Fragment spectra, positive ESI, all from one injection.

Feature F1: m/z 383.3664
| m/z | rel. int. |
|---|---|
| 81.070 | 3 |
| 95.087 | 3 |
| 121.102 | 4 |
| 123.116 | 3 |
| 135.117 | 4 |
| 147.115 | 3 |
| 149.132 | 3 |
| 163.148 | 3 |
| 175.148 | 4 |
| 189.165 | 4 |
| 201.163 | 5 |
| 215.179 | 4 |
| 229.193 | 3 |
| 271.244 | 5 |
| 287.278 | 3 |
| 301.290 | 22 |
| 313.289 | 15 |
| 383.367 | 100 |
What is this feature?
The ion is C28H47+. Elutes at 647 s.
Assigned peaks: 81.070 C6H9+; 95.087 C7H11+; 121.102 C9H13+; 123.116 C9H15+; 135.117 C10H15+; 147.115 C11H15+; 149.132 C11H17+; 163.148 C12H19+; 175.148 C13H19+; 189.165 C14H21+; 201.163 C15H21+; 215.179 C16H23+; 271.244 C20H31+; 301.290 C22H37+ (C6H10 lost); 313.289 C23H37+ (C5H10 lost); 383.367 C28H47+ (precursor)

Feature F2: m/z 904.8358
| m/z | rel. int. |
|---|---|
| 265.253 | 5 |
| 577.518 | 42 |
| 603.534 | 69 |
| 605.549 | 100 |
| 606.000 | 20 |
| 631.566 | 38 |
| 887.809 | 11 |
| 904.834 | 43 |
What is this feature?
triacylglycerol; TG 54:2; C57H106O6; [M+NH4]+. Sum composition; the individual chains are not resolved. Elutes at 648 s.
Assigned peaks: 265.253 C18H33O+; 577.518 C37H69O4+; 603.534 C39H71O4+; 605.549 C39H73O4+; 631.566 C41H75O4+; 887.809 C57H107O6+ (NH3 lost); 904.834 C57H110NO6+ (precursor)

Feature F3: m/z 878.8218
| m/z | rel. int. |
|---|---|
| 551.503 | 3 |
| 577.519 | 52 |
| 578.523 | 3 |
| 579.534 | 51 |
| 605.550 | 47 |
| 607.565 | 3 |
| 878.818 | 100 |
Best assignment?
Lipid: TG 52:1 (C55H104O6, [M+NH4]+). Sum composition; the individual chains are not resolved. Elutes at 651 s.
Assigned peaks: 551.503 C35H67O4+; 577.519 C37H69O4+; 579.534 C37H71O4+; 605.550 C39H73O4+; 607.565 C39H75O4+; 878.818 C55H108NO6+ (precursor)

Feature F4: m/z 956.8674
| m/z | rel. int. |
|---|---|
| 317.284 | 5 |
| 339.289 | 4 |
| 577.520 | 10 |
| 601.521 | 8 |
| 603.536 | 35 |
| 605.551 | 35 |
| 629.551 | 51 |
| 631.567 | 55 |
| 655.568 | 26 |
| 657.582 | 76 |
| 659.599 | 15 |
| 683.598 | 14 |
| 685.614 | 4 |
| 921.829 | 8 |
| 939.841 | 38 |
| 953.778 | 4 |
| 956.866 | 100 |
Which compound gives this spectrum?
[M+NH4]+ of TG 58:4, C61H110O6 (rule-based lipid annotation). Sum composition; the individual chains are not resolved. Elutes at 654 s.
Assigned peaks: 317.284 C22H37O+; 339.289 C21H39O3+; 577.520 C37H69O4+; 601.521 C39H69O4+; 603.536 C39H71O4+; 605.551 C39H73O4+; 629.551 C41H73O4+; 631.567 C41H75O4+; 655.568 C43H75O4+; 657.582 C43H77O4+; 659.599 C43H79O4+; 683.598 C45H79O4+; 685.614 C45H81O4+; 921.829 C61H109O5+ (H2O + NH3 lost); 939.841 C61H111O6+ (NH3 lost); 956.866 C61H114NO6+ (precursor)

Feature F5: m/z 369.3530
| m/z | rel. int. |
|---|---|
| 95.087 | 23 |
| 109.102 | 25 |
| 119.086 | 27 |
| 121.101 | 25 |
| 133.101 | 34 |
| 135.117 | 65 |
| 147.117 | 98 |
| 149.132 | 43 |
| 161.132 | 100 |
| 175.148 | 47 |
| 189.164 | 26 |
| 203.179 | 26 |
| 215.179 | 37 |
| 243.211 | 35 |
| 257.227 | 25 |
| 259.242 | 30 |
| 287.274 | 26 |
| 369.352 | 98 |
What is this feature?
The ion is C27H45+. Elutes at 655 s.
Assigned peaks: 95.087 C7H11+; 109.102 C8H13+; 119.086 C9H11+; 121.101 C9H13+; 133.101 C10H13+; 135.117 C10H15+; 147.117 C11H15+; 149.132 C11H17+; 161.132 C12H17+; 175.148 C13H19+; 189.164 C14H21+; 203.179 C15H23+; 215.179 C16H23+; 243.211 C18H27+; 257.227 C19H29+; 259.242 C19H31+; 287.274 C21H35+ (C6H10 lost); 369.352 C27H45+ (precursor)

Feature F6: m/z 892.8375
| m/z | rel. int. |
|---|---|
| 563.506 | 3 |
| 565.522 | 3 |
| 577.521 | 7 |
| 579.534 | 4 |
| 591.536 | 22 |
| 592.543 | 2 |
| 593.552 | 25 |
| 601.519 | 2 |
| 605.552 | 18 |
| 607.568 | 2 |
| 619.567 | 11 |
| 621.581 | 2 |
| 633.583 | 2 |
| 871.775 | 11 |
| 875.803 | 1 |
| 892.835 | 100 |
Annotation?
Lipid: TG 53:1 (C56H106O6, [M+NH4]+). Elutes at 656 s.
Assigned peaks: 563.506 C36H67O4+; 565.522 C36H69O4+; 577.521 C37H69O4+; 579.534 C37H71O4+; 591.536 C38H71O4+; 593.552 C38H73O4+; 605.552 C39H73O4+; 607.568 C39H75O4+; 619.567 C40H75O4+; 621.581 C40H77O4+; 633.583 C41H77O4+; 875.803 C56H107O6+ (NH3 lost); 892.835 C56H110NO6+ (precursor)

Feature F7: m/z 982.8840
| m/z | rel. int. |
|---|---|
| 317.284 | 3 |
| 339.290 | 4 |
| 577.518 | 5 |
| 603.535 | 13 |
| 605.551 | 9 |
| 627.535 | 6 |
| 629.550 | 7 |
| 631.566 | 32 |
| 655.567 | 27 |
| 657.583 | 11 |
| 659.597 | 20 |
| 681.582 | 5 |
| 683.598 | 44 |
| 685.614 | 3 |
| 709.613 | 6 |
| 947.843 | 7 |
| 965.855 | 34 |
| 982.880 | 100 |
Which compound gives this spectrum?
Lipid: TG 60:5 (C63H112O6, [M+NH4]+). Elutes at 657 s.
Assigned peaks: 317.284 C22H37O+; 339.290 C21H39O3+; 577.518 C37H69O4+; 603.535 C39H71O4+; 605.551 C39H73O4+; 627.535 C41H71O4+; 629.550 C41H73O4+; 631.566 C41H75O4+; 655.567 C43H75O4+; 657.583 C43H77O4+; 659.597 C43H79O4+; 681.582 C45H77O4+; 683.598 C45H79O4+; 685.614 C45H81O4+; 709.613 C47H81O4+; 947.843 C63H111O5+ (H2O + NH3 lost); 965.855 C63H113O6+ (NH3 lost); 982.880 C63H116NO6+ (precursor)

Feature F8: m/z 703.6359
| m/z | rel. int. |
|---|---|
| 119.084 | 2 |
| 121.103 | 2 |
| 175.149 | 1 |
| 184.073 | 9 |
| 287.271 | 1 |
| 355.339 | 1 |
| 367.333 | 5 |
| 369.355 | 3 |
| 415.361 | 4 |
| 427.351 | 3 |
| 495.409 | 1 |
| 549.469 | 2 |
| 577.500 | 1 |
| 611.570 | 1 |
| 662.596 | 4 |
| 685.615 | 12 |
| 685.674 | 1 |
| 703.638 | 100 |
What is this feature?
Unassigned. Elutes at 663 s.

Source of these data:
This injection: run type: pooled QC; method: QTOF positive mode
Title: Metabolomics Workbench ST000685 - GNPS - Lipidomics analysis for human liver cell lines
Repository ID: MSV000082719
